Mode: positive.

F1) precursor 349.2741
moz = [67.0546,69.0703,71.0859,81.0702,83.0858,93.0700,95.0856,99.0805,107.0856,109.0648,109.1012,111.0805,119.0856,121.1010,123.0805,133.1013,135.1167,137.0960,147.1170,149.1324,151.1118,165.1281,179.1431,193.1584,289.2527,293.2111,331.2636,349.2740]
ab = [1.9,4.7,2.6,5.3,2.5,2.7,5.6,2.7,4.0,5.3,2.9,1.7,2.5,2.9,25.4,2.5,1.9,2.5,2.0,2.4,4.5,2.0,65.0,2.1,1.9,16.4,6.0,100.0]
ann = ["","C5H9+","","C6H9+","","C7H9+","C7H11+","C6H11O+","C8H11+","C7H9O+","C8H13+","","","C9H13+","C8H11O+","","","","","","C10H15O+","","C12H19O+","","","C18H29O3+ (loss of C4H8)","C22H35O2+ (loss of H2O)","precursor"]
ID: C22H37O3+; most likely C22H36O3 as [M+H]+. No structure assigned. Confidence 0.79. RT 9.1 min.
Possible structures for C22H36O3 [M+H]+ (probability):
12,15-Epoxy-13,14-dimethyleicosa-10,12,14-trienoic acid, CCCCCc1oc(C=CCCCCCCCCC(=O)O)c(C)c1C, p=0.38
other, p=0.62

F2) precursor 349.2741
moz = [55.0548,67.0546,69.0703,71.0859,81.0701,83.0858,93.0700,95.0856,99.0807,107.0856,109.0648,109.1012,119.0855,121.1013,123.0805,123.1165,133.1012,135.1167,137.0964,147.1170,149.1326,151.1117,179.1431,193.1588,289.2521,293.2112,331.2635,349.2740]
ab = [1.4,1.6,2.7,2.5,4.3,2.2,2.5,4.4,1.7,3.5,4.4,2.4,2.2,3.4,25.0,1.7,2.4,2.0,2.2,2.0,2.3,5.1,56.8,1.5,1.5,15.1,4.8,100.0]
ann = ["","","C5H9+","C5H11+","C6H9+","","C7H9+","C7H11+","","C8H11+","C7H9O+","C8H13+","","C9H13+","C8H11O+","","","","","","C11H17+","C10H15O+","C12H19O+","","","C18H29O3+ (loss of C4H8)","C22H35O2+ (loss of H2O)","precursor"]
ID: C22H37O3+; most likely C22H36O3 as [M+H]+. No structure assigned. Confidence 0.79. RT 9.4 min.
Possible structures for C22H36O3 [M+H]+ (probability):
12,15-Epoxy-13,14-dimethyleicosa-10,12,14-trienoic acid, CCCCCc1oc(C=CCCCCCCCCC(=O)O)c(C)c1C, p=0.38
other, p=0.62

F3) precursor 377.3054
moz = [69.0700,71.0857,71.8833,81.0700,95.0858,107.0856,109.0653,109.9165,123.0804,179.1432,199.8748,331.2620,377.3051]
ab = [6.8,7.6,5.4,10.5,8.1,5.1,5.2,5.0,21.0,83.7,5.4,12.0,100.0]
ann = ["C5H9+","C5H11+","","C6H9+","C7H11+","C8H11+","C7H9O+","","C8H11O+","C12H19O+","","C22H35O2+ (loss of C2H6O)","precursor"]
ID: Ion formula C24H41O3+; adduct and structure open. Confidence 0.99. RT 9.5 min.

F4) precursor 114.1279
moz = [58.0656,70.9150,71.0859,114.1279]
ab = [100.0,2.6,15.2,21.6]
ann = ["C3H8N+ (loss of C4H8)","","C5H11+ (loss of C2H5N)","precursor"]
ID: Ion formula C7H16N+; adduct and structure open. Confidence 0.97. RT 9.7 min.

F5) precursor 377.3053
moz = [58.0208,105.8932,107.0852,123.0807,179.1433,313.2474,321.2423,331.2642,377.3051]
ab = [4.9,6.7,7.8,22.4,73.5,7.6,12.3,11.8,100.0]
ann = ["","","C8H11+","C8H11O+","C12H19O+","","C20H33O3+ (loss of C4H8)","C22H35O2+ (loss of C2H6O)","precursor"]
ID: Ion formula C24H41O3+; adduct and structure open. Confidence 0.99. RT 9.8 min.

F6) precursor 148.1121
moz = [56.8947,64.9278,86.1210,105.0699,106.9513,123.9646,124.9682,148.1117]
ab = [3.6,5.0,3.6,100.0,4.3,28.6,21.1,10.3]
ann = ["","","","C8H9+ (loss of C2H5N)","","","","precursor"]
ID: Ion formula C10H14N+; adduct and structure open. Confidence 0.99. RT 10.0 min.

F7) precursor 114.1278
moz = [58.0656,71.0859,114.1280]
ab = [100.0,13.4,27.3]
ann = ["C3H8N+ (loss of C4H8)","C5H11+ (loss of C2H5N)","precursor"]
ID: Ion formula C7H16N+; adduct and structure open. Confidence 0.97. RT 10.1 min.

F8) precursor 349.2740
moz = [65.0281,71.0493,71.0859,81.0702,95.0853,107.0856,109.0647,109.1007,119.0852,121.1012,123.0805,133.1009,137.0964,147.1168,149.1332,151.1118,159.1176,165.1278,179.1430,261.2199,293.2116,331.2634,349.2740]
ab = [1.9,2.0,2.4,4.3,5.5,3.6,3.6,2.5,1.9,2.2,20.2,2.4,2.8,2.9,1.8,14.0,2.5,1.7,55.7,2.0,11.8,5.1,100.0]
ann = ["","","C5H11+","C6H9+","C7H11+","C8H11+","C7H9O+","C8H13+","","","C8H11O+","","C9H13O+","C11H15+","","C10H15O+","C12H15+","","C12H19O+","","C18H29O3+ (loss of C4H8)","C22H35O2+ (loss of H2O)","precursor"]
ID: Ion formula C22H37O3+; adduct and structure open. Confidence 0.99. RT 10.2 min.

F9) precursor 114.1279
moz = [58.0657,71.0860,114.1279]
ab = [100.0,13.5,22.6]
ann = ["C3H8N+ (loss of C4H8)","C5H11+ (loss of C2H5N)","precursor"]
ID: Ion formula C7H16N+; adduct and structure open. Confidence 0.97. RT 10.5 min.

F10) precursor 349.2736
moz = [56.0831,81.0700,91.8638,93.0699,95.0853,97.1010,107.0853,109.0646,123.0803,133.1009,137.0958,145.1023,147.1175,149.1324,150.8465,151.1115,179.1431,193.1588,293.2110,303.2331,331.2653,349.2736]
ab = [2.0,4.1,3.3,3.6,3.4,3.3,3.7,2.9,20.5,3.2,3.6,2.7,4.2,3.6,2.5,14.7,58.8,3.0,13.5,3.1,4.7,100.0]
ann = ["","C6H9+","","C7H9+","C7H11+","C7H13+","C8H11+","C7H9O+","C8H11O+","","C9H13O+","","C11H15+","C11H17+","","C10H15O+","C12H19O+","C13H21O+","C18H29O3+ (loss of C4H8)","","","precursor"]
ID: Ion formula C22H37O3+; adduct and structure open. Confidence 1.00. RT 10.6 min.

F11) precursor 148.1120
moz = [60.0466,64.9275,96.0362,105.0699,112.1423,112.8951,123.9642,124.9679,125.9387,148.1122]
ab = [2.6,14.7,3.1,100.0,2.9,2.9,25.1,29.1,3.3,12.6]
ann = ["","","","C8H9+ (loss of C2H5N)","","","","","","precursor"]
ID: Ion formula C10H14N+; adduct and structure open. Confidence 0.99. RT 10.8 min.

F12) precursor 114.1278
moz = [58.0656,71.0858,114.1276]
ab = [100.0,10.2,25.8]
ann = ["C3H8N+ (loss of C4H8)","C5H11+ (loss of C2H5N)","precursor"]
ID: Ion formula C7H16N+; adduct and structure open. Confidence 0.97. RT 10.8 min.

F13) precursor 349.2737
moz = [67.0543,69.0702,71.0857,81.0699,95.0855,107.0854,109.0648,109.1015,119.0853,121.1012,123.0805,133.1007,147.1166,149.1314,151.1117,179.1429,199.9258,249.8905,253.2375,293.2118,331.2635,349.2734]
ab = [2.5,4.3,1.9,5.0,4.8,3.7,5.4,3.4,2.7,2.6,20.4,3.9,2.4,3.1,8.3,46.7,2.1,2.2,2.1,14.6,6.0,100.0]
ann = ["C5H7+","C5H9+","C5H11+","C6H9+","C7H11+","C8H11+","C7H9O+","C8H13+","C9H11+","C9H13+","C8H11O+","","C11H15+","","C10H15O+","C12H19O+","","","","C18H29O3+ (loss of C4H8)","C22H35O2+ (loss of H2O)","precursor"]
ID: Ion formula C22H37O3+; adduct and structure open. Confidence 0.99. RT 11.1 min.

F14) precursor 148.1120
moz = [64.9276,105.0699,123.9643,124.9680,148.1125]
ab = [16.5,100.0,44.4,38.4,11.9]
ann = ["","C8H9+ (loss of C2H5N)","","","precursor"]
ID: Ion formula C10H14N+; adduct and structure open. Confidence 0.99. RT 11.2 min.

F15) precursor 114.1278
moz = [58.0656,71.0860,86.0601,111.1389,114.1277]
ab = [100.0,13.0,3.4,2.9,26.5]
ann = ["C3H8N+ (loss of C4H8)","C5H11+ (loss of C2H5N)","","","precursor"]
ID: Ion formula C7H16N+; adduct and structure open. Confidence 0.97. RT 11.2 min.

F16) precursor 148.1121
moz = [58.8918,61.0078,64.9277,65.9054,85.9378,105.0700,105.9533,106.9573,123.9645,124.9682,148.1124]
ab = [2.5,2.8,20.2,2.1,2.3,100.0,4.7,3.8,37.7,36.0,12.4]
ann = ["","","","","","C8H9+ (loss of C2H5N)","","","","","precursor"]
ID: Ion formula C10H14N+; adduct and structure open. Confidence 0.99. RT 11.6 min.

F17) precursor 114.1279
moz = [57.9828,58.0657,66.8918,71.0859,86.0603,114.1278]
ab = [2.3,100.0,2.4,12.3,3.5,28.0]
ann = ["","C3H8N+ (loss of C4H8)","","C5H11+ (loss of C2H5N)","","precursor"]
ID: Ion formula C7H16N+; adduct and structure open. Confidence 0.97. RT 11.6 min.

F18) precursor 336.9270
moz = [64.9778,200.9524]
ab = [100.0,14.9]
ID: Unassigned. RT 11.9 min.

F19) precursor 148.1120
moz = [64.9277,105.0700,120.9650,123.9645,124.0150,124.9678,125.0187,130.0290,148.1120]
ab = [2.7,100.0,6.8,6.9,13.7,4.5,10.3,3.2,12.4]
ann = ["","C8H9+ (loss of C2H5N)","","","","","","","precursor"]
ID: Ion formula C10H14N+; adduct and structure open. Confidence 0.99. RT 12.0 min.

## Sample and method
Source given for the study: environmental samples
Acquired on: Q Exactive
Preparation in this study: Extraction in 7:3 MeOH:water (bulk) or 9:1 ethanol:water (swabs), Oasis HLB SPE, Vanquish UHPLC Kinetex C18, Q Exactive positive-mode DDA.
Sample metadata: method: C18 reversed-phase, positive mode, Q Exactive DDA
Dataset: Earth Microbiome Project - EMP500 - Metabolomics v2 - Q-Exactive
